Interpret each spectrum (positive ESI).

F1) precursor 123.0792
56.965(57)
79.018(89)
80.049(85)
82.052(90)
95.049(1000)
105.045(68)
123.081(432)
Composition C8H11O+; not identified further. Confidence 0.92. It comes off at 1.0 min.
Fragment ions: 123.081 = C8H11O+ precursor; 95.049 = C6H7O+ (loss of C2H4); 79.018 = C5H3O+ (loss of C3H8)

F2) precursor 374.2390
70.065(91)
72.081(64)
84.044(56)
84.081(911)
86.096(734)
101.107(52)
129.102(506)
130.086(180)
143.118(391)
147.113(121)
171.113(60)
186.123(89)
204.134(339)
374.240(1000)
Likely formula C16H31N5O5 ([M+H]+, ion C16H32N5O5+). Likely class: Polypeptides. Confidence 1.00. It comes off at 1.1 min.
Fragment ions: 374.240 = C16H32N5O5+ precursor; 204.134 = C8H18N3O3+; 186.123 = C8H16N3O2+; 171.113 = C8H15N2O2+; 147.113 = C6H15N2O2+; 143.118 = C7H15N2O+; 130.086 = C6H12NO2+; 129.102 = C6H13N2O+; 101.107 = C5H13N2+; 86.096 = C5H12N+; 84.081 = C5H10N+; 84.044 = C4H6NO+; 72.081 = C4H10N+; 70.065 = C4H8N+
Candidates for C16H31N5O5 [M+H]+, with the chance of each: 0.19 CC(C)CC(NC(=O)CN)C(=O)NCC(=O)NC(CCCCN)C(=O)O (in silico); 0.81 not listed

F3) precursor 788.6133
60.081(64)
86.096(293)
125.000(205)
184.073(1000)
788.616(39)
Level 3: PC 36:1 | C44H86NO8P | [M+H]+. It comes off at 1.0 min.
Fragment ions: 788.616 = C44H87NO8P+ precursor; 184.073 = C5H15NO4P+; 125.000 = C2H6O4P+; 86.096 = C5H12N+; 60.081 = C3H10N+

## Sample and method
Organism or sample type: Mus musculus
Mass spectrometer: Q Exactive
Sample metadata: material: ileum; extract: 70% methanol
Study: BAAT knockout mouse metabolome
Accession: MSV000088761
